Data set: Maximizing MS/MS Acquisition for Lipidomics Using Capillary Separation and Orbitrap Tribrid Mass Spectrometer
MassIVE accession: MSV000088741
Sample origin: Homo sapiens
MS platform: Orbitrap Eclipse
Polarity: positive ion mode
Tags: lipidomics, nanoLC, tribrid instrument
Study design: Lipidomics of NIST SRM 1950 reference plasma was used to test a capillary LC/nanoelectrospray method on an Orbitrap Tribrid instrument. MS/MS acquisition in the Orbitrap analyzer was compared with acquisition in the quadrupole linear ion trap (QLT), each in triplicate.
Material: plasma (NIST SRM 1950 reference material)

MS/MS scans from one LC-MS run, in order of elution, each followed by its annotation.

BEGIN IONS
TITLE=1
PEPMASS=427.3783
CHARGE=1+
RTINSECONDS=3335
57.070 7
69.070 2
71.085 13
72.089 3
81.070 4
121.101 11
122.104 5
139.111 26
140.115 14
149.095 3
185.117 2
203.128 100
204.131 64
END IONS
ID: Likely formula C26H50O4 ([M+H]+, ion C26H51O4+). Class: Fatty Acyls. (p = 0.99).
Structure candidates for C26H50O4 [M+H]+, most likely first: bis (2ethylhexyl) sebacate, CCCCC(CC)COC(=O)CCCCCCCCC(=O)OCC(CC)CCCC, p=0.30; Dioctyl sebacate, CCCCCCCCOC(=O)CCCCCCCCC(=O)OCCCCCCCC, p=0.18; bis(6-methylheptyl) decanedioate, CC(C)CCCCCOC(=O)CCCCCCCCC(=O)OCCCCCC(C)C, p=0.05; bis(2-ethylhexyl) 2-ethyloctanedioate, CCCCC(CC)COC(=O)CCCCCC(CC)C(=O)OCC(CC)CCCC, p=0.04; something else, p=0.43
Assigned peaks: 57.070 C4H9+; 71.085 C5H11+; 81.070 C6H9+; 121.101 C9H13+; 139.111 C9H15O+; 203.128 C10H19O4+

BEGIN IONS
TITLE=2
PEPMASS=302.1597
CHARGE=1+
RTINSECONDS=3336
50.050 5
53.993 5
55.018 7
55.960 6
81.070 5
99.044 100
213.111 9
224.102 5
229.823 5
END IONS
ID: Likely formula C14H20O6 ([M+NH4]+, ion C14H24NO6+). (p = 0.94).
Assigned peaks: 55.018 C3H3O+; 81.070 C6H9+; 99.044 C5H7O2+; 213.111 C11H17O4+ loss of C3H7NO2

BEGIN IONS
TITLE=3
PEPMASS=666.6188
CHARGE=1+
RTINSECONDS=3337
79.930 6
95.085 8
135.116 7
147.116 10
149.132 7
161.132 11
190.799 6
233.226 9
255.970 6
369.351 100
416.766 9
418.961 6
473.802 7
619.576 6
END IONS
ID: [M+NH4]+ of CE 18:2, C45H76O2 (rule-based lipid annotation).
Assigned peaks: 95.085 C7H11+; 135.116 C10H15+; 147.116 C11H15+; 149.132 C11H17+; 161.132 C12H17+; 233.226 C17H29+; 369.351 C27H45+

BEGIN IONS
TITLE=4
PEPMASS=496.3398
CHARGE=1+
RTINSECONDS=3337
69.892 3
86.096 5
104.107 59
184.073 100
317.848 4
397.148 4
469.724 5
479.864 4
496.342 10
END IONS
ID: Lipid: LPC 16:0 (C24H50NO7P, [M+H]+).
Assigned peaks: 86.096 C5H12N+; 104.107 C5H14NO+; 184.073 C5H15NO4P+; 496.342 C24H51NO7P+ (precursor)

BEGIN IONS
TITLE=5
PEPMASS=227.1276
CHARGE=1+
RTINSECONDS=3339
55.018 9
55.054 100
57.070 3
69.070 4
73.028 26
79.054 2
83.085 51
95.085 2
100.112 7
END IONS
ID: Likely formula C12H18O4 ([M+H]+, ion C12H19O4+). (p = 0.98).
Structure candidates for C12H18O4 [M+H]+, most likely first: 1,6-Bis(acryloyloxy)hexane, C=CC(=O)OCCCCCCOC(=O)C=C, p=0.49; (3-methyl-5-prop-2-enoyloxypentyl) prop-2-enoate, C=CC(=O)OCCC(C)CCOC(=O)C=C, p=0.07; 2-prop-2-enoyloxyhexyl prop-2-enoate, C=CC(=O)OCC(CCCC)OC(=O)C=C, p=0.04; 5-prop-2-enoyloxyhexyl prop-2-enoate, C=CC(=O)OCCCCC(C)OC(=O)C=C, p=0.04; something else, p=0.36
Assigned peaks: 55.018 C3H3O+; 55.054 C4H7+; 69.070 C5H9+; 73.028 C3H5O2+; 83.085 C6H11+

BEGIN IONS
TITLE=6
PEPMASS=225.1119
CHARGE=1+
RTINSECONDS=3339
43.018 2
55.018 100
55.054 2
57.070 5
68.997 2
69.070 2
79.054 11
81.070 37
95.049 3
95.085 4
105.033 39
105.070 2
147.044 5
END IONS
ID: Composition C12H17O4+; not identified further. (p = 0.99).
Assigned peaks: 55.018 C3H3O+; 57.070 C4H9+; 79.054 C6H7+; 81.070 C6H9+; 95.085 C7H11+; 105.033 C7H5O+; 147.044 C9H7O2+ loss of C3H10O2

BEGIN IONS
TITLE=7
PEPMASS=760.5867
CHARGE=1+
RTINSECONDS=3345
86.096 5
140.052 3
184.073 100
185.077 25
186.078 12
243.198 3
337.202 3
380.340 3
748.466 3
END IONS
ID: Lipid: PC 34:1 (C42H82NO8P, [M+H]+).
Assigned peaks: 86.096 C5H12N+; 184.073 C5H15NO4P+

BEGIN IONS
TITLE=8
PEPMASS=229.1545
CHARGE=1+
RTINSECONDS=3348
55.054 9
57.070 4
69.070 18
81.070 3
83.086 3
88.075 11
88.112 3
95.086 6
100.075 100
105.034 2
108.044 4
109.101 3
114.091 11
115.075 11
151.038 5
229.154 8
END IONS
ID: Tentative composition C11H21N2O3+. (p = 0.81).
Assigned peaks: 55.054 C4H7+; 57.070 C4H9+; 69.070 C5H9+; 88.075 C4H10NO+; 95.086 C7H11+; 100.075 C5H10NO+; 114.091 C6H12NO+; 115.075 C6H11O2+; 229.154 C11H21N2O3+ (precursor)

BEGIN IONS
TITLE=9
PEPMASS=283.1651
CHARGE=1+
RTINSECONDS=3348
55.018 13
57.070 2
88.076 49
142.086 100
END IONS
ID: Tentative composition C14H23N2O4+. (p = 0.74).
Assigned peaks: 55.018 C3H3O+; 88.076 C4H10NO+; 142.086 C7H12NO2+

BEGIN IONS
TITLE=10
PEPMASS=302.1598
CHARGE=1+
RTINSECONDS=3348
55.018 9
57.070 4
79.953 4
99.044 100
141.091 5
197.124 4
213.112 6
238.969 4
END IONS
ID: Likely formula C14H20O6 ([M+NH4]+, ion C14H24NO6+). (p = 0.96).
Assigned peaks: 55.018 C3H3O+; 57.070 C4H9+; 99.044 C5H7O2+; 141.091 C8H13O2+; 213.112 C11H17O4+ loss of C3H7NO2

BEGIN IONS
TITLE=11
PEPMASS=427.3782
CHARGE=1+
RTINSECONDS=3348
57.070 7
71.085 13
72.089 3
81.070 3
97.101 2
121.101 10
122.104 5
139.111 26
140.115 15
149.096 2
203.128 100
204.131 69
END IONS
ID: Likely formula C26H50O4 ([M+H]+, ion C26H51O4+). (p = 0.99).
Structure candidates for C26H50O4 [M+H]+, most likely first: bis (2ethylhexyl) sebacate, CCCCC(CC)COC(=O)CCCCCCCCC(=O)OCC(CC)CCCC, p=0.30; Dioctyl sebacate, CCCCCCCCOC(=O)CCCCCCCCC(=O)OCCCCCCCC, p=0.18; bis(6-methylheptyl) decanedioate, CC(C)CCCCCOC(=O)CCCCCCCCC(=O)OCCCCCC(C)C, p=0.05; bis(2-ethylhexyl) 2-ethyloctanedioate, CCCCC(CC)COC(=O)CCCCCC(CC)C(=O)OCC(CC)CCCC, p=0.04; something else, p=0.43
Assigned peaks: 57.070 C4H9+; 71.085 C5H11+; 121.101 C9H13+; 139.111 C9H15O+; 203.128 C10H19O4+

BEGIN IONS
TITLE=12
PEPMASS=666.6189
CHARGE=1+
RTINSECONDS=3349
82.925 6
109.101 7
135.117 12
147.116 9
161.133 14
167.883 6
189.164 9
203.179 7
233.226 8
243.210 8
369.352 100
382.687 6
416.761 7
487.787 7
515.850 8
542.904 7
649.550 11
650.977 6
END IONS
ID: CE 18:2, C45H76O2, [M+NH4]+; cholesteryl ester by its class-specific fragments.
Assigned peaks: 109.101 C8H13+; 135.117 C10H15+; 147.116 C11H15+; 161.133 C12H17+; 189.164 C14H21+; 203.179 C15H23+; 233.226 C17H29+; 243.210 C18H27+

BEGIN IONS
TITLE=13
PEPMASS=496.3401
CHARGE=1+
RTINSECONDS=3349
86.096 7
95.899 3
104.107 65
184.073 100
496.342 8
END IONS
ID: Composition C24H51NO7P+; not identified further. Class: Glycerophospholipids. (p = 1.00).
Assigned peaks: 86.096 C5H12N+; 104.107 C5H14NO+; 184.073 C5H15NO4P+; 496.342 C24H51NO7P+ (precursor)

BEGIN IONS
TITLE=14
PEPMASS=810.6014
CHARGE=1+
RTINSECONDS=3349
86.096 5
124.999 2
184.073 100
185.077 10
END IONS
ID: Lipid: PC 38:4 (C46H84NO8P, [M+H]+).
Assigned peaks: 86.096 C5H12N+; 184.073 C5H15NO4P+

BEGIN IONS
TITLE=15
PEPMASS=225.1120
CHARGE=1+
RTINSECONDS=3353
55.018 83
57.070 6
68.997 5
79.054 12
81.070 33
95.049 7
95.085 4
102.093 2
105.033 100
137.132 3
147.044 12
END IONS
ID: Composition C12H17O4+; not identified further. (p = 0.99).
Assigned peaks: 55.018 C3H3O+; 57.070 C4H9+; 68.997 C3HO2+; 79.054 C6H7+; 81.070 C6H9+; 95.049 C6H7O+; 105.033 C7H5O+; 147.044 C9H7O2+ loss of C3H10O2

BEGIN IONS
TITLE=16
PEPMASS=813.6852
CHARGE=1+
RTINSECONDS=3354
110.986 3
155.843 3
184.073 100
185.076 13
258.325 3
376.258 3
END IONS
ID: sphingomyelin; SM 42:2;O2; C47H93N2O6P; [M+H]+.
Assigned peaks: 184.073 C5H15NO4P+

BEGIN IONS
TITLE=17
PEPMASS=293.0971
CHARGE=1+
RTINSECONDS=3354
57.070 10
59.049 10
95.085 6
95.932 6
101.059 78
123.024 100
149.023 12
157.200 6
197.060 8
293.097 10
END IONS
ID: Likely formula C19H13FO2 ([M+H]+, ion C19H14FO2+). Class: Benzene and substituted derivatives. (p = 0.96).
Structure candidates for C19H13FO2 [M+H]+, most likely first: (2-fluorophenyl)-(4-phenoxyphenyl)methanone, O=C(c1ccc(Oc2ccccc2)cc1)c1ccccc1F, p=0.13; (4-fluorophenyl)-(4-phenoxyphenyl)methanone, O=C(c1ccc(F)cc1)c1ccc(Oc2ccccc2)cc1, p=0.05; something else, p=0.82
Assigned peaks: 59.049 C3H7O+; 197.060 C13H9O2+ loss of C6H5F; 293.097 C19H14FO2+ (precursor)

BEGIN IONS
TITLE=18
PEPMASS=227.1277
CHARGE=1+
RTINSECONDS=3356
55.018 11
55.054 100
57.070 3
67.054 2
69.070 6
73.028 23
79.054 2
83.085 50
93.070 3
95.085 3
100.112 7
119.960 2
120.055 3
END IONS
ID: Likely formula C12H18O4 ([M+H]+, ion C12H19O4+). (p = 0.98).
Structure candidates for C12H18O4 [M+H]+, most likely first: 1,6-Bis(acryloyloxy)hexane, C=CC(=O)OCCCCCCOC(=O)C=C, p=0.48; (3-methyl-5-prop-2-enoyloxypentyl) prop-2-enoate, C=CC(=O)OCCC(C)CCOC(=O)C=C, p=0.07; 2-prop-2-enoyloxyhexyl prop-2-enoate, C=CC(=O)OCC(CCCC)OC(=O)C=C, p=0.04; 5-prop-2-enoyloxyhexyl prop-2-enoate, C=CC(=O)OCCCCC(C)OC(=O)C=C, p=0.04; something else, p=0.37
Assigned peaks: 55.018 C3H3O+; 55.054 C4H7+; 69.070 C5H9+; 73.028 C3H5O2+; 83.085 C6H11+

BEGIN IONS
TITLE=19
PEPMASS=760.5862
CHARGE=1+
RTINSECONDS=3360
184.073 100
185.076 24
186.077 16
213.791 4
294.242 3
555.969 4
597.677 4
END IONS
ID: phosphatidylcholine; PC 34:1; C42H82NO8P; [M+H]+.
Assigned peaks: 184.073 C5H15NO4P+

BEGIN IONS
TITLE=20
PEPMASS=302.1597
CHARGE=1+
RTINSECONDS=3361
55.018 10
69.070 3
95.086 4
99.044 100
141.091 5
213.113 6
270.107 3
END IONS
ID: Likely formula C14H20O6 ([M+NH4]+, ion C14H24NO6+). (p = 0.97).
Assigned peaks: 55.018 C3H3O+; 99.044 C5H7O2+; 141.091 C8H13O2+
